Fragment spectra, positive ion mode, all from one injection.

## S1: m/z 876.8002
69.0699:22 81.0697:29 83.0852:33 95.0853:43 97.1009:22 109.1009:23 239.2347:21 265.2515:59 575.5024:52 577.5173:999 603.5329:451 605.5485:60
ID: Lipid: TG 52:2 (C55H102O6, [M+NH4]+).
Peaks:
  605.5485 C39H73O4+
  603.5329 C39H71O4+
  577.5173 C37H69O4+
  575.5024 C37H67O4+
  265.2515 C18H33O+
  95.0853 C7H11+

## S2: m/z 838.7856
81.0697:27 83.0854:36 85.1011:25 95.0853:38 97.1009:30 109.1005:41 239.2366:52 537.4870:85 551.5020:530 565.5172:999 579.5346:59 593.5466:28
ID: [M+NH4]+ of TG 49:0, C52H100O6 (rule-based lipid annotation).
Peaks:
  579.5346 C37H71O4+
  565.5172 C36H69O4+
  551.5020 C35H67O4+
  537.4870 C34H65O4+
  239.2366 C16H31O+
  109.1005 C8H13+

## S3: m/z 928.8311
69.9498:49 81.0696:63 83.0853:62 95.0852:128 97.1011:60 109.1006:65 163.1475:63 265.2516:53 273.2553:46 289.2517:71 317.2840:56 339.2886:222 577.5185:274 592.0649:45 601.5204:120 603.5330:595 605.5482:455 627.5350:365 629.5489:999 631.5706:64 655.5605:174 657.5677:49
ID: [M+NH4]+ of TG 56:4, C59H106O6 (rule-based lipid annotation). Only the total of carbons and double bonds is known.
Peaks:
  629.5489 C41H73O4+
  627.5350 C41H71O4+
  605.5482 C39H73O4+
  603.5330 C39H71O4+
  577.5185 C37H69O4+
  339.2886 C21H39O3+
  317.2840 C22H37O+
  289.2517 C20H33O+
  265.2516 C18H33O+
  163.1475 C12H19+
  109.1006 C8H13+
  97.1011 C7H13+
  95.0852 C7H11+
  83.0853 C6H11+
  81.0696 C6H9+

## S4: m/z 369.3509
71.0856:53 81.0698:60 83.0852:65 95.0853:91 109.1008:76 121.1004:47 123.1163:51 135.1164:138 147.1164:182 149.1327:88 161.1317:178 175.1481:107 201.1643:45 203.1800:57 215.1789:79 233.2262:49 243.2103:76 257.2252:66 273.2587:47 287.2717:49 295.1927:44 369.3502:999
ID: The ion is C27H45+. Likely class: Steroids and steroid derivatives. May be an in-source fragment.
Peaks:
  369.3502 precursor
  287.2717 C21H35+ (loss of C6H10)
  257.2252 C19H29+ (loss of C8H16)
  243.2103 C18H27+ (loss of C9H18)
  233.2262 C17H29+ (loss of C10H16)
  215.1789 C16H23+ (loss of C11H22)
  175.1481 C13H19+ (loss of C14H26)
  161.1317 C12H17+
  149.1327 C11H17+
  147.1164 C11H15+
  135.1164 C10H15+
  123.1163 C9H15+
  121.1004 C9H13+
  109.1008 C8H13+
  95.0853 C7H11+
  83.0852 C6H11+
  81.0698 C6H9+
  71.0856 C5H11+

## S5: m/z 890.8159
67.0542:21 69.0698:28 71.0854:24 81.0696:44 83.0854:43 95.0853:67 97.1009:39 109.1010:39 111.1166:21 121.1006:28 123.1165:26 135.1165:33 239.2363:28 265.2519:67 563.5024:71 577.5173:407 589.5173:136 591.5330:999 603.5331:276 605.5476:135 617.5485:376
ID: Level 3: TG 53:2 | C56H104O6 | [M+NH4]+.
Peaks:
  617.5485 C40H73O4+
  605.5476 C39H73O4+
  603.5331 C39H71O4+
  591.5330 C38H71O4+
  589.5173 C38H69O4+
  577.5173 C37H69O4+
  563.5024 C36H67O4+
  265.2519 C18H33O+
  95.0853 C7H11+
  83.0854 C6H11+
  81.0696 C6H9+

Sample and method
Sample origin: Homo sapiens
Instrument: Thermo Q Exactive Orbitrap
Sample: extract: butanol-methanol 1:1; strain: CWR22res; genotype: empty vector control; material: prostate cancer cells; chromatography: Reversed phase; Acquity CSH C18 (100 x 2.1mm, 1.7um); condition: CWR22res_EV
Data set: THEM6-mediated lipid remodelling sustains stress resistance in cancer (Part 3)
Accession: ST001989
